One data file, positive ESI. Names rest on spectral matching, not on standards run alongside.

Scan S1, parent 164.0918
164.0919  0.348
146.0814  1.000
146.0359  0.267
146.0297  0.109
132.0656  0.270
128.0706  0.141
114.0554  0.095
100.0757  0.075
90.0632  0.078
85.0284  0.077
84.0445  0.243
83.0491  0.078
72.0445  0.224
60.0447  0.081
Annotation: Ion C6H14NO4+, likely [M+H]+ of C6H13NO4; structure open. Observed at 143 s.
Peaks:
- 60.0447: C2H6NO+ (loss of C4H8O3)
- 72.0445: C3H6NO+ (loss of C3H8O3)
- 83.0491: C5H7O+ (loss of CH7NO3)
- 84.0445: C4H6NO+ (loss of C2H8O3)
- 85.0284: C4H5O2+ (loss of C2H9NO2)
- 100.0757: C5H10NO+ (loss of CH2O2 + H2O)
- 114.0554: C5H8NO2+ (loss of CH6O2)
- 128.0706: C6H10NO2+ (loss of 2 H2O)
- 132.0656: C5H10NO3+ (loss of CH4O)
- 146.0814: C6H12NO3+ (loss of H2O)
- 164.0919: precursor

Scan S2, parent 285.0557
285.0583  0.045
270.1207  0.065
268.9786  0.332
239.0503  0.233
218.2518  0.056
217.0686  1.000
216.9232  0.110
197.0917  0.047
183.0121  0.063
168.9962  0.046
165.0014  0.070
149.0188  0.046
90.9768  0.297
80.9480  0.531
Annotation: Not annotated. Observed at 143 s.

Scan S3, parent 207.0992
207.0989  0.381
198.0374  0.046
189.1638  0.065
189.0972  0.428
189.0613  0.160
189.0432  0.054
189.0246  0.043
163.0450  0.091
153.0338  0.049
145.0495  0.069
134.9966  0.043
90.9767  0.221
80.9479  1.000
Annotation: Unassigned. Observed at 148 s.

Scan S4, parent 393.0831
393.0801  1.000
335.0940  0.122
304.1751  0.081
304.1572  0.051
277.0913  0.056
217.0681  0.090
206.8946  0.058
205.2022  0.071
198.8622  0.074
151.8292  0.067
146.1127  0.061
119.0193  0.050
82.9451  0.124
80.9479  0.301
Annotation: Unknown. Observed at 156 s.

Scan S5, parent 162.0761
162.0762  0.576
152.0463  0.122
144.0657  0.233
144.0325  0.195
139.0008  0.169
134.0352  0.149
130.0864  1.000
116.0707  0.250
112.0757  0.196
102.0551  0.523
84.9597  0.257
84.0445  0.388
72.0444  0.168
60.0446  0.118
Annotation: Unknown. Observed at 160 s.

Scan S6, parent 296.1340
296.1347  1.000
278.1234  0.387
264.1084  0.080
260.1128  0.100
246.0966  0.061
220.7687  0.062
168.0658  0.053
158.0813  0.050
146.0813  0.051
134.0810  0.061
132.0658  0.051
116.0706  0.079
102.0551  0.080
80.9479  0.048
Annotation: Ion C11H22NO8+, likely [M+H]+ of C11H21NO8; structure open. Observed at 167 s.
Peaks:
- 102.0551: C4H8NO2+ (loss of C7H14O6)
- 116.0706: C5H10NO2+ (loss of C6H12O6)
- 132.0658: C5H10NO3+ (loss of C6H12O5)
- 134.0810: C5H12NO3+ (loss of C6H10O5)
- 146.0813: C6H12NO3+ (loss of C5H10O5)
- 158.0813: C7H12NO3+ (loss of C4H10O5)
- 168.0658: C8H10NO3+ (loss of C3H12O5)
- 246.0966: C10H16NO6+ (loss of CH6O2)
- 260.1128: C11H18NO6+ (loss of 2 H2O)
- 264.1084: C10H18NO7+ (loss of CH4O)
- 278.1234: C11H20NO7+ (loss of H2O)
- 296.1347: precursor

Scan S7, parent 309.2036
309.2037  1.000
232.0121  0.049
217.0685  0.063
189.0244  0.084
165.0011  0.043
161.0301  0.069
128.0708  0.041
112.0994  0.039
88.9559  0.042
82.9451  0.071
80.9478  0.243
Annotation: Not annotated. Observed at 169 s.

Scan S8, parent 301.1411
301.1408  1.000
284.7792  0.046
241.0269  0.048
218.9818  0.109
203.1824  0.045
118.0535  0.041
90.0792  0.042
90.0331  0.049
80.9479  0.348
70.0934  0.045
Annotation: Unknown. Observed at 182 s.

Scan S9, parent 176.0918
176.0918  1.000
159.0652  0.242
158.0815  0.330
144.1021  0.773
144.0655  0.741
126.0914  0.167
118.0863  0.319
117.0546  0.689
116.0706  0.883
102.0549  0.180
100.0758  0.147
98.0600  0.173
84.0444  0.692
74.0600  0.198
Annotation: Ion C7H14NO4+, likely [M+H]+ of C7H13NO4; structure open. Likely class: Carboxylic acids and derivatives. Observed at 192 s.
Peaks:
- 74.0600: C3H8NO+ (loss of C4H6O3)
- 84.0444: C4H6NO+ (loss of C3H8O3)
- 98.0600: C5H8NO+ (loss of C2H6O3)
- 100.0758: C5H10NO+ (loss of C2H4O3)
- 102.0549: C4H8NO2+ (loss of C3H6O2)
- 116.0706: C5H10NO2+ (loss of C2H4O2)
- 117.0546: C5H9O3+ (loss of C2H5NO)
- 118.0863: C5H12NO2+ (loss of C2H2O2)
- 144.0655: C6H10NO3+ (loss of CH4O)
- 158.0815: C7H12NO3+ (loss of H2O)
- 159.0652: C7H11O4+ (loss of NH3)
- 176.0918: precursor

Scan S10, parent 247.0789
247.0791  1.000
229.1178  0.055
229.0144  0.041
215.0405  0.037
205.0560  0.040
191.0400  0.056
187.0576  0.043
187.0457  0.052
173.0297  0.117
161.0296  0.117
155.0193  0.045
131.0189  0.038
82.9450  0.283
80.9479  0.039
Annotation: Unassigned. Observed at 202 s.

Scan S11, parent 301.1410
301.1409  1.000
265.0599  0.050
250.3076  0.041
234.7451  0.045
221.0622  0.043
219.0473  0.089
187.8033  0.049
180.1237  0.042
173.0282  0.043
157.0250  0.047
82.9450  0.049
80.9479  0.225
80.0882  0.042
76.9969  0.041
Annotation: Not annotated. Observed at 206 s.

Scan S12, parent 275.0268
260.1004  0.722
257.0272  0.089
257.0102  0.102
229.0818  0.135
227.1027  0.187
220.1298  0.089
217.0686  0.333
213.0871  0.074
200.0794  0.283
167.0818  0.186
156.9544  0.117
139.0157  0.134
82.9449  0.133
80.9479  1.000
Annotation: No annotation. Observed at 208 s.

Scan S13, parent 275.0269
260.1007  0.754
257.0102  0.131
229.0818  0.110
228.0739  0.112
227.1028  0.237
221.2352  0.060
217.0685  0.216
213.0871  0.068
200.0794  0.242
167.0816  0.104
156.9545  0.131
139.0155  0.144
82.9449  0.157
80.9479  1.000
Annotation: Unassigned. Observed at 229 s.

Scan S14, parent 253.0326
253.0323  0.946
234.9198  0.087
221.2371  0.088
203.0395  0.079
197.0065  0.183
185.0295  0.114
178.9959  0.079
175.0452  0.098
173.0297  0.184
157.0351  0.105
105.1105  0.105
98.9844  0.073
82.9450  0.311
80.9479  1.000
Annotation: No annotation. Observed at 249 s.

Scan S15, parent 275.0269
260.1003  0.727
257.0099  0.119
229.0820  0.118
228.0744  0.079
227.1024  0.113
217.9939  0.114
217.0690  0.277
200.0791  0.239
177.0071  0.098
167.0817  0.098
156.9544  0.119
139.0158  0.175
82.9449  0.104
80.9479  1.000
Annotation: Not annotated. Observed at 252 s.

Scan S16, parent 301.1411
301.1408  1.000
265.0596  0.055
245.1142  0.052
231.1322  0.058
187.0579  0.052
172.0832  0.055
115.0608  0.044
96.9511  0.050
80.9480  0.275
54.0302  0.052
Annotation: No annotation. Observed at 267 s.

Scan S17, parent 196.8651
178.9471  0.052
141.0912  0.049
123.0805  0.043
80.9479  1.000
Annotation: Unassigned. Observed at 273 s.

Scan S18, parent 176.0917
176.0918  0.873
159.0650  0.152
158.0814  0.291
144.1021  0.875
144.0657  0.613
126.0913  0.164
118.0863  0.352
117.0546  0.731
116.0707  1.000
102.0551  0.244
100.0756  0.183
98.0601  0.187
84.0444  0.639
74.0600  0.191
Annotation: Ion C7H14NO4+, likely [M+H]+ of C7H13NO4; structure open. Likely class: Carboxylic acids and derivatives. Observed at 290 s.
Peaks:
- 74.0600: C3H8NO+ (loss of C4H6O3)
- 84.0444: C4H6NO+ (loss of C3H8O3)
- 98.0601: C5H8NO+ (loss of C2H6O3)
- 100.0756: C5H10NO+ (loss of C2H4O3)
- 102.0551: C4H8NO2+ (loss of C3H6O2)
- 116.0707: C5H10NO2+ (loss of C2H4O2)
- 117.0546: C5H9O3+ (loss of C2H5NO)
- 118.0863: C5H12NO2+ (loss of C2H2O2)
- 144.0657: C6H10NO3+ (loss of CH4O)
- 158.0814: C7H12NO3+ (loss of H2O)
- 159.0650: C7H11O4+ (loss of NH3)
- 176.0918: precursor

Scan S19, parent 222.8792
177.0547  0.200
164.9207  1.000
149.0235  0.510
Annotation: No annotation. Observed at 298 s.

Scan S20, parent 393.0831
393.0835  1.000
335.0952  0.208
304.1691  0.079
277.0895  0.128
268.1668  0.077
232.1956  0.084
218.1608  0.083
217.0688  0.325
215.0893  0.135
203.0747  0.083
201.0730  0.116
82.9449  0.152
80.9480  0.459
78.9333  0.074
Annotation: Unknown. Observed at 308 s.

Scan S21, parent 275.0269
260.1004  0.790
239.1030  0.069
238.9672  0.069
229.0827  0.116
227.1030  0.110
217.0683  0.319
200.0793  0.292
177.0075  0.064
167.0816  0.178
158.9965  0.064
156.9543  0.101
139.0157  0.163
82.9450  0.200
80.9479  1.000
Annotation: No annotation. Observed at 336 s.

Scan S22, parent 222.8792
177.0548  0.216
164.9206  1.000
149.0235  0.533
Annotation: Unassigned. Observed at 343 s.

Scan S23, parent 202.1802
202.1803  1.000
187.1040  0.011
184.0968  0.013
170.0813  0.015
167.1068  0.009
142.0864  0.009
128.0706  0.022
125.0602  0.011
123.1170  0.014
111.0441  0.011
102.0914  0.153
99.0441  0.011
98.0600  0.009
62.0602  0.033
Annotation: Ion formula C11H24NO2+; adduct and structure open. This ion alone may not settle the call. Observed at 356 s.
Peaks:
- 99.0441: C5H7O2+ (loss of C6H17N)
- 123.1170: C9H15+ (loss of C2H9NO2)
- 202.1803: precursor

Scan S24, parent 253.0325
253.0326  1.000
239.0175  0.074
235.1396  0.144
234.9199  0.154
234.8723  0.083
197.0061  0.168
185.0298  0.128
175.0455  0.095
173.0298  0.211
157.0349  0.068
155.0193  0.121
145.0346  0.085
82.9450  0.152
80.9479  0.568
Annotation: Unassigned. Observed at 358 s.

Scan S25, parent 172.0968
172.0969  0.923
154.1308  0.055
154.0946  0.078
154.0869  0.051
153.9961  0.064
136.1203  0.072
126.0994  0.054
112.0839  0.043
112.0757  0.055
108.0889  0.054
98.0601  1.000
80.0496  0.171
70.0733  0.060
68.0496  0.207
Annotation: Ion formula C8H14NO3+; adduct and structure open. Observed at 375 s.
Peaks:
- 68.0496: C4H6N+ (loss of C4H8O3)
- 80.0496: C5H6N+ (loss of C3H8O3)
- 98.0601: C5H8NO+ (loss of C3H6O2)
- 112.0757: C6H10NO+ (loss of C2H4O2)
- 154.0869: C8H12NO2+ (loss of H2O)
- 172.0969: precursor

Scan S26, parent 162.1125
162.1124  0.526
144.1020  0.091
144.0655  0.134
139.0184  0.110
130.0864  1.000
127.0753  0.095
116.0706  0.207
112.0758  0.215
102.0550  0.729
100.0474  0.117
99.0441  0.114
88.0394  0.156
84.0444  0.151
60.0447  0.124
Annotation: Ion formula C7H16NO3+; adduct and structure open. Observed at 381 s.
Peaks:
- 60.0447: C2H6NO+ (loss of C5H10O2)
- 84.0444: C4H6NO+ (loss of C3H10O2)
- 88.0394: C3H6NO2+ (loss of C4H10O)
- 99.0441: C5H7O2+ (loss of C2H9NO)
- 102.0550: C4H8NO2+ (loss of C3H8O)
- 112.0758: C6H10NO+ (loss of CH6O2)
- 116.0706: C5H10NO2+ (loss of C2H6O)
- 127.0753: C7H11O2+ (loss of H2O + NH3)
- 130.0864: C6H12NO2+ (loss of CH4O)
- 144.1020: C7H14NO2+ (loss of H2O)
- 162.1124: precursor

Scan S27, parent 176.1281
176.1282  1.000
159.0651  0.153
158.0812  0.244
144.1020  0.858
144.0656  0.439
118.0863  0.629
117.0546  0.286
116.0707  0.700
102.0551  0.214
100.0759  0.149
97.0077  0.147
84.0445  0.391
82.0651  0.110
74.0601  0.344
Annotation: Ion C8H18NO3+, likely [M+H]+ of C8H17NO3; structure open. Observed at 385 s.
Peaks:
- 74.0601: C3H8NO+ (loss of C5H10O2)
- 82.0651: C5H8N+ (loss of C3H10O3)
- 84.0445: C4H6NO+ (loss of C4H12O2)
- 100.0759: C5H10NO+ (loss of C3H8O2)
- 102.0551: C4H8NO2+ (loss of C4H10O)
- 116.0707: C5H10NO2+ (loss of C3H8O)
- 117.0546: C5H9O3+ (loss of C3H9N)
- 118.0863: C5H12NO2+ (loss of C3H6O)
- 144.1020: C7H14NO2+ (loss of CH4O)
- 176.1282: precursor

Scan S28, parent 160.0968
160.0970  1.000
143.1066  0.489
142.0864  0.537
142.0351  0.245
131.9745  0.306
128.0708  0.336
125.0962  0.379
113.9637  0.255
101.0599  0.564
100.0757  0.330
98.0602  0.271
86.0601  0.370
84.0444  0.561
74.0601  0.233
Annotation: Ion formula C7H14NO3+; adduct and structure open. Possibly formed in the source. Observed at 390 s.
Peaks:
- 74.0601: C3H8NO+ (loss of C4H6O2)
- 84.0444: C4H6NO+ (loss of C3H8O2)
- 86.0601: C4H8NO+ (loss of C3H6O2)
- 98.0602: C5H8NO+ (loss of C2H6O2)
- 100.0757: C5H10NO+ (loss of C2H4O2)
- 101.0599: C5H9O2+ (loss of C2H5NO)
- 128.0708: C6H10NO2+ (loss of CH4O)
- 142.0864: C7H12NO2+ (loss of H2O)
- 160.0970: precursor

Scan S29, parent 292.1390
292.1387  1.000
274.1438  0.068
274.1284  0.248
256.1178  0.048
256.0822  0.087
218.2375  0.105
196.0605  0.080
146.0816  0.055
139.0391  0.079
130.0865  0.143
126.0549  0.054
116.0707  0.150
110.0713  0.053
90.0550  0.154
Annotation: Best ion formula, uncertain: C12H22NO7+. Observed at 391 s.
Peaks:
- 90.0550: C3H8NO2+
- 116.0707: C5H10NO2+ (loss of C7H12O5)
- 126.0549: C6H8NO2+ (loss of C6H14O5)
- 130.0865: C6H12NO2+ (loss of C6H10O5)
- 139.0391: C7H7O3+ (loss of C5H15NO4)
- 146.0816: C6H12NO3+ (loss of C6H10O4)
- 196.0605: C9H10NO4+ (loss of C3H12O3)
- 256.1178: C12H18NO5+ (loss of 2 H2O)
- 274.1284: C12H20NO6+ (loss of H2O)
- 292.1387: precursor

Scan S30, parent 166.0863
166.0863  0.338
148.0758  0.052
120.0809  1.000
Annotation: [M+H]+, C9H11NO2, NC(Cc1ccccc1)C(=O)O, Phenylalanine [level 2]. Compound class: Organic acids and derivatives > Carboxylic acids and derivatives. Observed at 394 s.
Peaks:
- 120.0809: C8H10N+ (loss of CH2O2)
- 166.0863: precursor

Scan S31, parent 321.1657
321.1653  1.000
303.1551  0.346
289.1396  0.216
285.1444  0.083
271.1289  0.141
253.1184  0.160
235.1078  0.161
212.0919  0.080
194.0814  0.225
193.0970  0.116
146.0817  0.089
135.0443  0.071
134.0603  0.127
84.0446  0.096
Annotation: Ion C13H25N2O7+, likely [M+H]+ of C13H24N2O7; structure open. Observed at 398 s.
Peaks:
- 84.0446: C4H6NO+
- 134.0603: C8H8NO+ (loss of C5H17NO6)
- 135.0443: C8H7O2+ (loss of C5H18N2O5)
- 146.0817: C6H12NO3+ (loss of C7H13NO4)
- 193.0970: C10H13N2O2+ (loss of C3H12O5)
- 194.0814: C10H12NO3+ (loss of C3H13NO4)
- 212.0919: C10H14NO4+ (loss of C3H11NO3)
- 235.1078: C12H15N2O3+ (loss of CH10O4)
- 253.1184: C12H17N2O4+ (loss of CH8O3)
- 271.1289: C12H19N2O5+ (loss of CH6O2)
- 285.1444: C13H21N2O5+ (loss of 2 H2O)
- 289.1396: C12H21N2O6+ (loss of CH4O)
- 303.1551: C13H23N2O6+ (loss of H2O)
- 321.1653: precursor

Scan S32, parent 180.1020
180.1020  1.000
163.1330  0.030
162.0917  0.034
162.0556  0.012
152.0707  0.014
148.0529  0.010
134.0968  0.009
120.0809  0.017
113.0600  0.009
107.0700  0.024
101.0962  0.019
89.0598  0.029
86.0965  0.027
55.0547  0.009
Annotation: Ion formula C10H14NO2+; adduct and structure open. Observed at 398 s.
Peaks:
- 55.0547: C4H7+ (loss of C6H7NO2)
- 113.0600: C6H9O2+ (loss of C4H5N)
- 120.0809: C8H10N+ (loss of C2H4O2)
- 134.0968: C9H12N+ (loss of CH2O2)
- 148.0529: C9H8O2+•
- 152.0707: C8H10NO2+ (loss of C2H4)
- 162.0917: C10H12NO+ (loss of H2O)
- 180.1020: precursor

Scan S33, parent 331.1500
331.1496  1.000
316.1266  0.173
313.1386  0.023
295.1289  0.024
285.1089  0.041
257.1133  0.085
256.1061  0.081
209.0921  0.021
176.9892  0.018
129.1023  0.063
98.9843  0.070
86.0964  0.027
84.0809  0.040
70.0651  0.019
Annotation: Ion C14H23N2O7+, likely [M+H]+ of C14H22N2O7; structure open. Likely class: Carboxylic acids and derivatives. Observed at 398 s.
Peaks:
- 70.0651: C4H8N+
- 84.0809: C5H10N+
- 86.0964: C5H12N+
- 129.1023: C6H13N2O+
- 209.0921: C10H13N2O3+ (loss of C4H10O4)
- 256.1061: C11H16N2O5+•
- 257.1133: C11H17N2O5+ (loss of C3H6O2)
- 285.1089: C12H17N2O6+ (loss of C2H6O)
- 295.1289: C14H19N2O5+ (loss of 2 H2O)
- 316.1266: C13H20N2O7+•
- 331.1496: precursor

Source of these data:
Listed for the study as a whole: Synechococcus, environmental samples
Acquired on: Q Exactive HF
Preparation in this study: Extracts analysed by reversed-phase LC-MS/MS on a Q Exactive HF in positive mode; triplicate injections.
Method: positive mode LC-MS/MS, Q Exactive HF
Data set: DOM Interlab-LCMS 2021 - Lab24
Tags: InterLab Study, DOM
